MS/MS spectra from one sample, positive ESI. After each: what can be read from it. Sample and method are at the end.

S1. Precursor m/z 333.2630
  [55.0544,26] <C4H7+>
  [67.0542,74] <C5H7+>
  [69.0698,36] <C5H9+>
  [79.0541,24] <C6H7+>
  [81.0698,95] <C6H9+>
  [93.0698,32] <C7H9+>
  [95.0854,81] <C7H11+>
  [109.1011,45] <C8H13+>
  [261.2206,25] <C18H29O+ (H8O4 lost)>
  [279.2312,100] <C18H31O2+ (3 H2O lost)>
Annotation: Ion C18H37O5+, likely [M+H]+ of C18H36O5; structure open. It comes off at 318 s.
Ranked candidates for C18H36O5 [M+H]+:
CCCCCC(O)C(O)CC(O)CCCCCCCCC(=O)O (in silico): 0.05
9,10,13-trihydroxystearic acid, CCCCCC(O)CCC(O)C(O)CCCCCCCC(=O)O: 0.04
9,12,13-trihydroxyoctadecanoic acid, CCCCCC(O)C(O)CCC(O)CCCCCCCC(=O)O (in silico): 0.03
something else: 0.88

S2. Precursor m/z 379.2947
  [55.0545,7] <C4H7+>
  [67.0542,19] <C5H7+>
  [72.0807,57] <C4H10N+>
  [81.0697,14] <C6H9+>
  [93.0698,8] <C7H9+>
  [95.0855,14] <C7H11+>
  [109.1011,8] <C8H13+>
  [361.2856,11] <C22H37N2O2+ (H2O lost)>
  [362.2680,9] <C22H36NO3+ (NH3 lost)>
  [379.2947,100] <C22H39N2O3+ (precursor)>
Annotation: Ion formula C22H39N2O3+; adduct and structure open. It comes off at 319 s.

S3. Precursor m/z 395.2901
  [67.0543,30] <C5H7+>
  [70.0651,100] <C4H8N+>
  [81.0698,28] <C6H9+>
  [87.0917,33] <C4H11N2+>
  [88.0757,16] <C4H10NO+>
  [293.1381,23]
  [311.1485,21]
  [359.2684,33] <C22H35N2O2+ (2 H2O lost)>
  [377.2791,83] <C22H37N2O3+ (H2O lost)>
  [395.2898,45] <C22H39N2O4+ (precursor)>
Annotation: Ion formula C22H39N2O4+; adduct and structure open. It comes off at 317 s.

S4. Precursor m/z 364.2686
  [67.0542,45] <C5H7+>
  [79.0542,26] <C6H7+>
  [81.0698,65] <C6H9+>
  [93.0699,26] <C7H9+>
  [95.0855,42] <C7H11+>
  [109.1009,22] <C8H13+>
  [121.1010,24] <C9H13+>
  [275.2002,72] <C18H27O2+ (H11NO4 lost)>
  [293.2100,100] <C18H29O3+ (H9NO3 lost)>
  [311.2210,58] <C18H31O4+ (2 H2O + NH3 lost)>
Annotation: Ion C18H38NO6+, likely [M+NH4]+ of C18H34O6; structure open. It comes off at 316 s.
Ranked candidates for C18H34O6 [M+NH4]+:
Phloionic acid, O=C(O)CCCCCCCC(O)C(O)CCCCCCCC(=O)O: 0.46
something else: 0.54

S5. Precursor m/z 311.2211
  [55.0544,32] <C4H7+>
  [67.0542,43] <C5H7+>
  [69.0698,28] <C5H9+>
  [79.0541,30] <C6H7+>
  [81.0698,55] <C6H9+>
  [93.0698,35] <C7H9+>
  [95.0854,44] <C7H11+>
  [109.1011,23] <C8H13+>
  [275.2002,60] <C18H27O2+ (2 H2O lost)>
  [293.2107,100] <C18H29O3+ (H2O lost)>
Annotation: Precursor ion composition C18H31O4+; no structure assigned. Possibly an in-source product of S4. It comes off at 319 s.

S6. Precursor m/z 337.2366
  [69.0698,58] <C5H9+>
  [81.0698,100] <C6H9+>
  [93.0697,66] <C7H9+>
  [95.0854,68] <C7H11+>
  [107.0857,49] <C8H11+>
  [109.1011,70] <C8H13+>
  [123.1169,50] <C9H15+>
  [153.0905,69]
  [319.2235,57]
  [337.2406,71] <C20H33O4+ (precursor)>
Annotation: Level 3: C20H34O5 | [M+H-H2O]+ | CC1CCC2(CO)C(C(=O)O)=CCCC2C1(C)CCC(CO)CCO or isomer. It comes off at 323 s.

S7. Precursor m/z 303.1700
  [93.0696,4] <C7H9+>
  [95.0853,5] <C7H11+>
  [96.0807,6] <C6H10N+>
  [120.0805,8] <C8H10N+>
  [121.0882,5]
  [124.0756,27] <C7H10NO+>
  [138.0910,8] <C8H12NO+>
  [180.1016,100] <C10H14NO2+>
  [243.1483,7] <C15H19N2O+ (C2H4O2 lost)>
  [303.1685,14] <C17H23N2O3+ (precursor)>
Annotation: Ion formula C17H23N2O3+; adduct and structure open. Possibly formed in the source. It comes off at 323 s.

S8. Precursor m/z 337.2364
  [69.0699,52] <C5H9+>
  [81.0698,89] <C6H9+>
  [93.0696,51] <C7H9+>
  [95.0854,85] <C7H11+>
  [107.0854,61] <C8H11+>
  [109.1009,64] <C8H13+>
  [121.1010,51] <C9H13+>
  [145.0285,61]
  [177.0544,100]
  [319.2267,64] <C20H31O3+ (H2O lost)>
Annotation: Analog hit: FA 18:3;O2 | [M+H-H2O]+ | delta +44.0262 | +C2H4O. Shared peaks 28, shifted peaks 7. Ion formula C20H33O4+. The link is tentative. It comes off at 319 s.

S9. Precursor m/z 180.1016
  [67.0541,1] <C5H7+>
  [107.0730,3]
  [110.0961,2] <C7H12N+ (C3H2O2 lost)>
  [120.0807,27] <C8H10N+ (C2H4O2 lost)>
  [121.0885,23] <C8H11N+•>
  [134.0962,5] <C9H12N+ (CH2O2 lost)>
  [136.1117,2] <C9H14N+ (CO2 lost)>
  [138.0910,10] <C8H12NO+ (C2H2O lost)>
  [162.0909,7] <C10H12NO+ (H2O lost)>
  [180.1017,100] <C10H14NO2+ (precursor)>
Annotation: Ion formula C10H14NO2+; adduct and structure open. Possibly formed in the source. It comes off at 319 s.

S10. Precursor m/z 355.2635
  [81.0698,15] <C6H9+>
  [93.0697,13] <C7H9+>
  [95.0854,14] <C7H11+>
  [105.0697,16] <C8H9+>
  [107.0853,15] <C8H11+>
  [119.0854,14] <C9H11+>
  [133.1011,13] <C10H13+>
  [145.1010,14] <C11H13+>
  [159.1166,11] <C12H15+>
  [355.2622,100] <C24H35O2+ (precursor)>
Annotation: Ion formula C24H35O2+; adduct and structure open. Possibly formed in the source. It comes off at 323 s.

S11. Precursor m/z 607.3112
  [106.0651,9] <C7H8N+>
  [124.0757,6] <C7H10NO+>
  [148.0755,49] <C9H10NO+>
  [166.0861,100] <C9H12NO2+>
  [180.1016,31] <C10H14NO2+>
  [291.1695,36] <C16H23N2O3+>
  [303.1703,14] <C17H23N2O3+>
  [346.1906,7] <C22H24N3O+>
  [464.2142,7]
  [589.3032,14] <C33H41N4O6+ (H2O lost)>
Annotation: Ion C33H43N4O7+, likely [M+H]+ of C33H42N4O7; structure open. Class: Tetrapyrroles and derivatives. It comes off at 320 s.

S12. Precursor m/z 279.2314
  [55.0544,20] <C4H7+>
  [67.0542,73] <C5H7+>
  [69.0699,25] <C5H9+>
  [79.0541,20] <C6H7+>
  [81.0698,87] <C6H9+>
  [93.0699,25] <C7H9+>
  [95.0854,83] <C7H11+>
  [109.1011,33] <C8H13+>
  [261.2209,22] <C18H29O+ (H2O lost)>
  [279.2312,100] <C18H31O2+ (precursor)>
Annotation: Ion formula C18H31O2+; adduct and structure open. Class: Fatty Acyls. It comes off at 322 s.

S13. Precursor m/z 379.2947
  [67.0542,30] <C5H7+>
  [69.0698,8] <C5H9+>
  [72.0807,51] <C4H10N+>
  [81.0697,23] <C6H9+>
  [147.0802,14] <C10H11O+>
  [163.0751,9] <C10H11O2+>
  [175.0753,9] <C11H11O2+>
  [344.2574,25] <C22H34NO2+ (H2O + NH3 lost)>
  [361.2839,100] <C22H37N2O2+ (H2O lost)>
  [379.2945,47] <C22H39N2O3+ (precursor)>
Annotation: Best ion formula, uncertain: C22H39N2O3+. It comes off at 322 s.

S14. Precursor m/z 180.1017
  [98.0602,2] <C5H8NO+ (C5H6O lost)>
  [107.0728,4] <C7H9N+•>
  [110.0963,3] <C7H12N+ (C3H2O2 lost)>
  [120.0807,34] <C8H10N+ (C2H4O2 lost)>
  [121.0885,27] <C8H11N+•>
  [134.0966,7] <C9H12N+ (CH2O2 lost)>
  [136.1116,2] <C9H14N+ (CO2 lost)>
  [138.0914,11] <C8H12NO+ (C2H2O lost)>
  [162.0907,7] <C10H12NO+ (H2O lost)>
  [180.1017,100] <C10H14NO2+ (precursor)>
Annotation: Ion formula C10H14NO2+; adduct and structure open. Possibly formed in the source. It comes off at 323 s.

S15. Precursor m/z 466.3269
  [67.0541,4] <C5H7+>
  [81.0698,5] <C6H9+>
  [83.0603,13] <C4H7N2+>
  [93.0446,5] <C5H5N2+>
  [95.0602,13] <C5H7N2+>
  [110.0712,100] <C5H8N3+>
  [112.0867,4] <C5H10N3+>
  [156.0766,18] <C6H10N3O2+>
  [420.3211,11] <C24H42N3O3+ (CH2O2 lost)>
  [466.3273,94] <C25H44N3O5+ (precursor)>
Annotation: Ion formula C25H44N3O5+; adduct and structure open. It comes off at 317 s.

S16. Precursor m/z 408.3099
  [81.0697,12] <C6H9+>
  [95.0853,12] <C7H11+>
  [105.0697,12] <C8H9+>
  [107.0854,11] <C8H11+>
  [119.0854,13] <C9H11+>
  [145.1010,11] <C11H13+>
  [159.1167,10] <C12H15+>
  [213.1635,10] <C16H21+>
  [355.2621,100] <C24H35O2+ (2 H2O + NH3 lost)>
  [373.2728,46] <C24H37O3+ (H2O + NH3 lost)>
Annotation: Ion formula C24H42NO4+; adduct and structure open. It comes off at 323 s.

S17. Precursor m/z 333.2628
  [55.0544,23] <C4H7+>
  [67.0542,65] <C5H7+>
  [69.0698,36] <C5H9+>
  [81.0698,85] <C6H9+>
  [93.0698,26] <C7H9+>
  [95.0854,82] <C7H11+>
  [109.1011,42] <C8H13+>
  [121.1010,24] <C9H13+>
  [261.2210,22] <C18H29O+ (H8O4 lost)>
  [279.2313,100] <C18H31O2+ (3 H2O lost)>
Annotation: Ion C18H37O5+, likely [M+H]+ of C18H36O5; structure open. Class: Fatty Acyls. It comes off at 321 s.
Ranked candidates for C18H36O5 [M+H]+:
CCCCCC(O)C(O)CC(O)CCCCCCCCC(=O)O (in silico): 0.05
9,10,13-trihydroxystearic acid, CCCCCC(O)CCC(O)C(O)CCCCCCCC(=O)O: 0.04
9,12,13-trihydroxyoctadecanoic acid, CCCCCC(O)C(O)CCC(O)CCCCCCCC(=O)O (in silico): 0.03
something else: 0.88

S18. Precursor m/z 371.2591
  [81.0698,20] <C6H9+>
  [93.0699,13] <C7H9+>
  [95.0854,15] <C7H11+>
  [105.0698,13] <C8H9+>
  [107.0856,15] <C8H11+>
  [119.0854,14] <C9H11+>
  [145.1008,15] <C11H13+>
  [159.1163,14] <C12H15+>
  [353.2471,40]
  [371.2574,100] <C24H35O3+ (precursor)>
Annotation: Level 3: related to the [M+H-2H2O]+ ion of cholic acid, CC(CCC(=O)O)C1CCC2C3C(O)CC4CC(O)CCC4(C)C3CC(O)C12C, with -H2 (-2.0157 Da). 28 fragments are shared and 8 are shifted. Ion formula C24H35O3+. The formula is firmer than the structure. It comes off at 319 s.

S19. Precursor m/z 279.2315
  [55.0544,21] <C4H7+>
  [67.0542,75] <C5H7+>
  [69.0698,26] <C5H9+>
  [79.0541,25] <C6H7+>
  [81.0698,83] <C6H9+>
  [93.0697,29] <C7H9+>
  [95.0854,72] <C7H11+>
  [109.1011,36] <C8H13+>
  [261.2206,22] <C18H29O+ (H2O lost)>
  [279.2313,100] <C18H31O2+ (precursor)>
Annotation: Ion formula C18H31O2+; adduct and structure open. It comes off at 318 s.

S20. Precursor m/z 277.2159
  [67.0542,28] <C5H7+>
  [79.0541,41] <C6H7+>
  [81.0698,35] <C6H9+>
  [93.0697,47] <C7H9+>
  [95.0855,26] <C7H11+>
  [105.0698,20] <C8H9+>
  [107.0854,30] <C8H11+>
  [119.0854,22] <C9H11+>
  [135.1166,21] <C10H15+>
  [277.2155,100] <C18H29O2+ (precursor)>
Annotation: Ion formula C18H29O2+; adduct and structure open. It comes off at 320 s.

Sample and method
Source: Mus musculus
MS platform: Q Exactive
Preparation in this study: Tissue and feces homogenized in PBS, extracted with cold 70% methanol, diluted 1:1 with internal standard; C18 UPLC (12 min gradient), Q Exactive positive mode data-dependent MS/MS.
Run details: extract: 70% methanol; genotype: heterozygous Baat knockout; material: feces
Title: BAAT knockout mouse metabolome
Tags: Mouse, bile acid, BAAT
